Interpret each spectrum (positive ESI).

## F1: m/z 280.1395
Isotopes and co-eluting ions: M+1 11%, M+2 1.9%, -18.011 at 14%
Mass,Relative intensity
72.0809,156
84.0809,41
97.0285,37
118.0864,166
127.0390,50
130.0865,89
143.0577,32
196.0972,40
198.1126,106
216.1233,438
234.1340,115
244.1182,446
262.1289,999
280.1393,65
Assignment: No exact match. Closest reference: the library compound, CC(C)CC(NC(C=O)C(O)C(O)C(O)CO)C(=O)O ([M+H]+ 294.1547), shifted by -14.0157 (-CH2). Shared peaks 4, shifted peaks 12. That gives C11H21NO7 ([M+H]+). Likely change: one CH2 fewer (demethylated form or lower homolog). The scaffold is a hypothesis. Retention time: 478 s. CE 30.
Assigned peaks: 280.1393 precursor; 262.1289 C11H20NO6+ (loss of H2O); 244.1182 C11H18NO5+ (loss of 2 H2O); 234.1340 C10H20NO5+ (loss of CH2O2); 216.1233 C10H18NO4+ (loss of CH2O2 + H2O); 198.1126 C10H16NO3+ (loss of CH6O4); 196.0972 C10H14NO3+ (loss of CH8O4); 127.0390 C6H7O3+; 118.0864 C5H12NO2+; 97.0285 C5H5O2+; 72.0809 C4H10N+

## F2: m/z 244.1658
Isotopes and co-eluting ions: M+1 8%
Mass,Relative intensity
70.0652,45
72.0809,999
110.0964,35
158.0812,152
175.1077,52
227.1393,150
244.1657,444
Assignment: C11H22N3O3+; most likely C11H21N3O3 as [M+H]+. No structure assigned. Retention time: 479 s. CE 30.
Assigned peaks: 244.1657 precursor; 227.1393 C11H19N2O3+ (loss of NH3); 175.1077 C7H15N2O3+ (loss of C4H7N); 158.0812 C7H12NO3+ (loss of C4H10N2); 72.0809 C4H10N+; 70.0652 C4H8N+

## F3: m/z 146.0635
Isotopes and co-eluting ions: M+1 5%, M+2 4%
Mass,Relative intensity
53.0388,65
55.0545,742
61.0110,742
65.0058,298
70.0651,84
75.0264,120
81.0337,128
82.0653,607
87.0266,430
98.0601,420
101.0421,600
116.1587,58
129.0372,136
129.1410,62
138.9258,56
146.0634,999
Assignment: The ion is C6H12NOS+. Likely class: Sulfoxides. Retention time: 480 s. CE 30.
Assigned peaks: 146.0634 precursor; 129.0372 C6H9OS+ (loss of NH3); 101.0421 C5H9S+ (loss of CH3NO); 98.0601 C5H8NO+ (loss of CH4S); 87.0266 C4H7S+ (loss of C2H5NO); 82.0653 C5H8N+ (loss of CH4OS); 81.0337 C5H5O+ (loss of CH7NS); 75.0264 C3H7S+ (loss of C3H5NO); 70.0651 C4H8N+ (loss of C2H4OS); 65.0058 CH5OS+ (loss of C5H7N); 61.0110 C2H5S+ (loss of C4H7NO); 55.0545 C4H7+ (loss of C2H5NOS); 53.0388 C4H5+ (loss of C2H7NOS)

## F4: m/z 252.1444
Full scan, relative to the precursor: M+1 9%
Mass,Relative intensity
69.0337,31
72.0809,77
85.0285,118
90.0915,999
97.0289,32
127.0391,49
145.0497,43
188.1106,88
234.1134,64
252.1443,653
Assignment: C10H22NO6+; most likely C10H21NO6 as [M+H]+. No structure assigned. Retention time: 480 s. CE 30.
Assigned peaks: 252.1443 precursor; 127.0391 C6H7O3+; 90.0915 C4H12NO+; 85.0285 C4H5O2+; 72.0809 C4H10N+

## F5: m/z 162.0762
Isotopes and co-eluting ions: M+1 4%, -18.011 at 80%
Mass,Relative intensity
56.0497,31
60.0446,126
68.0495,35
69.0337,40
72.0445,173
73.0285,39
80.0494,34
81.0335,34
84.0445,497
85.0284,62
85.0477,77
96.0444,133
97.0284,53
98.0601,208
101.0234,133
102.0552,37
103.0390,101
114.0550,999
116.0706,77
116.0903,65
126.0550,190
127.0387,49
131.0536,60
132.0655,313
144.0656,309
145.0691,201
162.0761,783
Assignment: The ion is C6H12NO4+. Retention time: 480 s. CE 30.
Assigned peaks: 162.0761 precursor; 144.0656 C6H10NO3+ (loss of H2O); 132.0655 C5H10NO3+ (loss of CH2O); 127.0387 C6H7O3+ (loss of H2O + NH3); 126.0550 C6H8NO2+ (loss of 2 H2O); 116.0706 C5H10NO2+ (loss of CH2O2); 114.0550 C5H8NO2+ (loss of CH4O2); 103.0390 C4H7O3+ (loss of C2H5NO); 101.0234 C4H5O3+ (loss of C2H7NO); 98.0601 C5H8NO+ (loss of CH2O2 + H2O); 97.0284 C5H5O2+ (loss of CH7NO2); 96.0444 C5H6NO+ (loss of CH6O3); 85.0284 C4H5O2+ (loss of C2H7NO2); 84.0445 C4H6NO+ (loss of C2H6O3); 72.0445 C3H6NO+ (loss of C3H6O3); 60.0446 C2H6NO+

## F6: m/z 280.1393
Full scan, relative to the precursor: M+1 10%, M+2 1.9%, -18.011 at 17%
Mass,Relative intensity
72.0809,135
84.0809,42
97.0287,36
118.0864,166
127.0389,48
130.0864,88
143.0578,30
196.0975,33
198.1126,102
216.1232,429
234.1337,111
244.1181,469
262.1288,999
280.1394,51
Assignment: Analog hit: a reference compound | CC(C)CC(NC(C=O)C(O)C(O)C(O)CO)C(=O)O | [M+H]+ | delta -14.0157 | -CH2. 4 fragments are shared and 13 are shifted. Likely C11H21NO7, observed as [M+H]+. Most simply one CH2 fewer (demethylated form or lower homolog), position undetermined. The link is tentative. Retention time: 482 s. CE 30.
Assigned peaks: 280.1394 precursor; 262.1288 C11H20NO6+ (loss of H2O); 244.1181 C11H18NO5+ (loss of 2 H2O); 234.1337 C10H20NO5+ (loss of CH2O2); 216.1232 C10H18NO4+ (loss of CH2O2 + H2O); 198.1126 C10H16NO3+ (loss of CH6O4); 196.0975 C10H14NO3+ (loss of CH8O4); 127.0389 C6H7O3+; 118.0864 C5H12NO2+; 97.0287 C5H5O2+; 72.0809 C4H10N+

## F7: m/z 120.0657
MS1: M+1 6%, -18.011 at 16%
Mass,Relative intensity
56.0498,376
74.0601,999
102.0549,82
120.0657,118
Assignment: The ion is C4H10NO3+. Likely class: Carboxylic acids and derivatives. Retention time: 482 s. CE 30.
Assigned peaks: 120.0657 precursor; 102.0549 C4H8NO2+ (loss of H2O); 74.0601 C3H8NO+ (loss of CH2O2); 56.0498 C3H6N+ (loss of CH2O2 + H2O)

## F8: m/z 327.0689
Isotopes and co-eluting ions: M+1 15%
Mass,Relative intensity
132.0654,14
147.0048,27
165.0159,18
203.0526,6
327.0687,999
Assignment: The ion is C12H16NaO9+. Retention time: 482 s. CE 30.
Chance of each structure for C12H16O9 [M+Na]+: 0.07 O=C(O)c1ccc(COC2OC(CO)C(O)C(O)C2O)o1 (in silico); 0.05 OCC1OC(Oc2c(O)cc(O)cc2O)C(O)C(O)C1O; 0.04 O=c1cc(COC2OC(CO)C(O)C(O)C2O)occ1O; 0.84 something else
Assigned peaks: 327.0687 precursor; 203.0526 C6H12NaO6+; 165.0159 C6H6NaO4+; 147.0048 C6H4NaO3+

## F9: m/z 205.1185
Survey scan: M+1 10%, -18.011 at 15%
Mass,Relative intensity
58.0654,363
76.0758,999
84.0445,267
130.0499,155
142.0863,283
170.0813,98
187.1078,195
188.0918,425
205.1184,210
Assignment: C8H17N2O4+; most likely C8H16N2O4 as [M+H]+. No structure assigned. Likely class: Carboxylic acids and derivatives. Retention time: 483 s. CE 30.
Assigned peaks: 205.1184 precursor; 188.0918 C8H14NO4+ (loss of NH3); 187.1078 C8H15N2O3+ (loss of H2O); 170.0813 C8H12NO3+ (loss of H2O + NH3); 142.0863 C7H12NO2+ (loss of CH5NO2); 130.0499 C5H8NO3+ (loss of C3H9NO); 84.0445 C4H6NO+; 76.0758 C3H10NO+; 58.0654 C3H8N+

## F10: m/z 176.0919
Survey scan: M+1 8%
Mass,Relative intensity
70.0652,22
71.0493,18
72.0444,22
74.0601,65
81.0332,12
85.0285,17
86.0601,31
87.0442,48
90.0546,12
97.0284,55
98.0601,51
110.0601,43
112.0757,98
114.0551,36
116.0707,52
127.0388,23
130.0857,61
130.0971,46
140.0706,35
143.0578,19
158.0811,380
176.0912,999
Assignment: The ion is C7H14NO4+. Retention time: 483 s. CE 30.
Assigned peaks: 176.0912 precursor; 158.0811 C7H12NO3+ (loss of H2O); 140.0706 C7H10NO2+ (loss of 2 H2O); 130.0857 C6H12NO2+ (loss of CH2O2); 127.0388 C6H7O3+ (loss of CH7NO); 116.0707 C5H10NO2+ (loss of C2H4O2); 114.0551 C5H8NO2+ (loss of C2H6O2); 112.0757 C6H10NO+ (loss of CH2O2 + H2O); 110.0601 C6H8NO+ (loss of CH6O3); 98.0601 C5H8NO+ (loss of C2H6O3); 97.0284 C5H5O2+ (loss of C2H9NO2); 87.0442 C4H7O2+ (loss of C3H7NO2); 86.0601 C4H8NO+ (loss of C3H6O3); 85.0285 C4H5O2+ (loss of C3H9NO2); 74.0601 C3H8NO+; 72.0444 C3H6NO+; 71.0493 C4H7O+; 70.0652 C4H8N+

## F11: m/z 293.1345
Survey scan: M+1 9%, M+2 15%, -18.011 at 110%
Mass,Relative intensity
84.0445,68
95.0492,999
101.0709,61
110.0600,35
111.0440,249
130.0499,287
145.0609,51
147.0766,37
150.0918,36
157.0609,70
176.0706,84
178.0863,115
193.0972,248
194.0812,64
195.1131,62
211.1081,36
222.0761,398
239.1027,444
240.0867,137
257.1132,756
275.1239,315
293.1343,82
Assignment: C11H21N2O7+; most likely C11H20N2O7 as [M+H]+. No structure assigned. Retention time: 483 s. CE 30.
Assigned peaks: 293.1343 precursor; 275.1239 C11H19N2O6+ (loss of H2O); 257.1132 C11H17N2O5+ (loss of 2 H2O); 240.0867 C11H14NO5+ (loss of 2 H2O + NH3); 239.1027 C11H15N2O4+ (loss of 3 H2O); 222.0761 C11H12NO4+ (loss of H9NO3); 195.1131 C10H15N2O2+ (loss of CH6O5); 194.0812 C10H12NO3+ (loss of CH9NO4); 193.0972 C10H13N2O2+; 178.0863 C10H12NO2+; 176.0706 C10H10NO2+; 157.0609 C6H9N2O3+; 145.0609 C5H9N2O3+; 130.0499 C5H8NO3+; 111.0440 C6H7O2+; 101.0709 C4H9N2O+; 95.0492 C6H7O+; 84.0445 C4H6NO+

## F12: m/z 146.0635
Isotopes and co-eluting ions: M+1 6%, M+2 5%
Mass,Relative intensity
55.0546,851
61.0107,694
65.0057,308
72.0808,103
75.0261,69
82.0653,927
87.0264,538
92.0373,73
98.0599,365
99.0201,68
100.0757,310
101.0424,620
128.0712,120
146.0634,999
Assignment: The ion is C6H12NOS+. Likely class: Sulfoxides. Retention time: 484 s. CE 30.
Assigned peaks: 146.0634 precursor; 101.0424 C5H9S+ (loss of CH3NO); 100.0757 C5H10NO+ (loss of CH2S); 98.0599 C5H8NO+ (loss of CH4S); 87.0264 C4H7S+ (loss of C2H5NO); 82.0653 C5H8N+ (loss of CH4OS); 75.0261 C3H7S+ (loss of C3H5NO); 72.0808 C4H10N+ (loss of C2H2OS); 65.0057 CH5OS+ (loss of C5H7N); 61.0107 C2H5S+ (loss of C4H7NO); 55.0546 C4H7+ (loss of C2H5NOS)

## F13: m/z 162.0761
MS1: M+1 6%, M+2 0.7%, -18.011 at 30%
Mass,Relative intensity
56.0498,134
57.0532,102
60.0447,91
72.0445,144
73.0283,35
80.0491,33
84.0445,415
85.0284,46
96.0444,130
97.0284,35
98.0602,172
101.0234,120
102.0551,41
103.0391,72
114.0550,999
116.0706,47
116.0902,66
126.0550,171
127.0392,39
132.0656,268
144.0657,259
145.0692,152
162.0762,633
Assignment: The ion is C6H12NO4+. Retention time: 484 s. CE 30.
Assigned peaks: 162.0762 precursor; 144.0657 C6H10NO3+ (loss of H2O); 132.0656 C5H10NO3+ (loss of CH2O); 126.0550 C6H8NO2+ (loss of 2 H2O); 116.0706 C5H10NO2+ (loss of CH2O2); 114.0550 C5H8NO2+ (loss of CH4O2); 103.0391 C4H7O3+ (loss of C2H5NO); 102.0551 C4H8NO2+ (loss of C2H4O2); 101.0234 C4H5O3+ (loss of C2H7NO); 98.0602 C5H8NO+ (loss of CH2O2 + H2O); 96.0444 C5H6NO+ (loss of CH6O3); 85.0284 C4H5O2+ (loss of C2H7NO2); 84.0445 C4H6NO+ (loss of C2H6O3); 72.0445 C3H6NO+ (loss of C3H6O3); 60.0447 C2H6NO+; 56.0498 C3H6N+

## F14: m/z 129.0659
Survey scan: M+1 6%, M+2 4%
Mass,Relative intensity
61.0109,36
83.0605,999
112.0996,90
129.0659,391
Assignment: C5H9N2O2+; most likely C5H8N2O2 as [M+H]+. No structure assigned. Likely class: Carboxylic acids and derivatives. Retention time: 485 s. CE 30.
Chance of each structure for C5H8N2O2 [M+H]+: 0.05 3-methyl-4,5-dihydro-1H-pyrazole-5-carboxylic acid, CC1=NNC(C(=O)O)C1; 0.05 2-Amino-4-cyanobutanoic acid, N#CCCC(N)C(=O)O; 0.05 2-methyl-4,5-dihydro-1H-imidazole-5-carboxylic acid, CC1=NCC(C(=O)O)N1; 0.04 1,4,5,6-tetrahydropyridazine-6-carboxylic acid, O=C(O)C1CCC=NN1; 0.81 something else
Assigned peaks: 129.0659 precursor; 83.0605 C4H7N2+ (loss of CH2O2)

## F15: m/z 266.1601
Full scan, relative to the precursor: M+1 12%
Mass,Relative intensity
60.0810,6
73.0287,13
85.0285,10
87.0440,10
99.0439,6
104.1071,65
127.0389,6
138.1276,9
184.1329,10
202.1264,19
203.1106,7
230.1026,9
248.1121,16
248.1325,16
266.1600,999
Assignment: C11H24NO6+; most likely C11H24NO6 as [M]+. No structure assigned. Likely class: Organooxygen compounds. Retention time: 486 s. CE 30.
Chance of each structure for C11H24NO6 [M]+: 0.44 C[N+](C)(C)CCOC1OC(CO)C(O)C(O)C1O; 0.21 C[N+](C)(C)CCOCC1OC(O)C(O)C(O)C1O; 0.35 something else
Assigned peaks: 266.1600 precursor; 184.1329 C10H18NO2+ (loss of CH6O4); 138.1276 C9H16N+; 127.0389 C6H7O3+; 104.1071 C5H14NO+; 99.0439 C5H7O2+; 87.0440 C4H7O2+; 85.0285 C4H5O2+; 73.0287 C3H5O2+; 60.0810 C3H10N+

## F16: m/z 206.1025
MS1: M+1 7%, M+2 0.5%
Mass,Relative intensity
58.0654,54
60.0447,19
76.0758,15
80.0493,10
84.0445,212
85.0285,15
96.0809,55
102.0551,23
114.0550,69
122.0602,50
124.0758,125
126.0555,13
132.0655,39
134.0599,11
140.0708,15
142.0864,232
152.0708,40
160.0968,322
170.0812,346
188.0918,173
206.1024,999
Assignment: C8H16NO5+; most likely C8H15NO5 as [M+H]+. No structure assigned. Likely class: Carboxylic acids and derivatives. Retention time: 486 s. CE 30.
Assigned peaks: 206.1024 precursor; 188.0918 C8H14NO4+ (loss of H2O); 170.0812 C8H12NO3+ (loss of 2 H2O); 160.0968 C7H14NO3+ (loss of CH2O2); 152.0708 C8H10NO2+ (loss of 3 H2O); 142.0864 C7H12NO2+ (loss of CH2O2 + H2O); 140.0708 C7H10NO2+ (loss of CH6O3); 132.0655 C5H10NO3+ (loss of C3H6O2); 124.0758 C7H10NO+ (loss of CH6O4); 122.0602 C7H8NO+ (loss of CH8O4); 114.0550 C5H8NO2+ (loss of C3H8O3); 102.0551 C4H8NO2+; 96.0809 C6H10N+; 85.0285 C4H5O2+; 84.0445 C4H6NO+; 76.0758 C3H10NO+; 60.0447 C2H6NO+; 58.0654 C3H8N+

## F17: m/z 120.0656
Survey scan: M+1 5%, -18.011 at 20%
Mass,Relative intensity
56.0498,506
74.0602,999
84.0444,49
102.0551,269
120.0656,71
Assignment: C4H10NO3+; most likely C4H9NO3 as [M+H]+. No structure assigned. Likely class: Carboxylic acids and derivatives. Retention time: 486 s. CE 30.
Chance of each structure for C4H9NO3 [M+H]+: 0.14 threonine, CC(O)C(N)C(=O)O; 0.86 something else
Assigned peaks: 120.0656 precursor; 102.0551 C4H8NO2+ (loss of H2O); 84.0444 C4H6NO+ (loss of 2 H2O); 74.0602 C3H8NO+ (loss of CH2O2); 56.0498 C3H6N+ (loss of CH2O2 + H2O)

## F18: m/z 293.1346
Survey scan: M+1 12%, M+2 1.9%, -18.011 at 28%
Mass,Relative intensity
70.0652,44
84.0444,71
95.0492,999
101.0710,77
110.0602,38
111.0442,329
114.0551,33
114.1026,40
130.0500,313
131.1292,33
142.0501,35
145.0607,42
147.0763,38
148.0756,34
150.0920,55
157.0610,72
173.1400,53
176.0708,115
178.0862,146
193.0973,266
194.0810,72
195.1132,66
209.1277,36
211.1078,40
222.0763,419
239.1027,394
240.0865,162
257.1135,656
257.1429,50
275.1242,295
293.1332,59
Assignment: C11H21N2O7+; most likely C11H20N2O7 as [M+H]+. No structure assigned. Retention time: 487 s. CE 30.
Assigned peaks: 293.1332 precursor; 275.1242 C11H19N2O6+ (loss of H2O); 257.1135 C11H17N2O5+ (loss of 2 H2O); 240.0865 C11H14NO5+ (loss of 2 H2O + NH3); 239.1027 C11H15N2O4+ (loss of 3 H2O); 222.0763 C11H12NO4+ (loss of H9NO3); 195.1132 C10H15N2O2+ (loss of CH6O5); 194.0810 C10H12NO3+ (loss of CH9NO4); 193.0973 C10H13N2O2+; 178.0862 C10H12NO2+; 176.0708 C10H10NO2+; 157.0610 C6H9N2O3+; 150.0920 C9H12NO+; 145.0607 C5H9N2O3+; 130.0500 C5H8NO3+; 111.0442 C6H7O2+; 101.0710 C4H9N2O+; 95.0492 C6H7O+; 84.0444 C4H6NO+; 70.0652 C4H8N+

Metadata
Species: Arabidopsis thaliana
MS platform: Thermo Q Exactive HF hybrid Orbitrap
This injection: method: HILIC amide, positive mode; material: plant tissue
Data set: Arabidopsis Nit1 knockout metabolomics
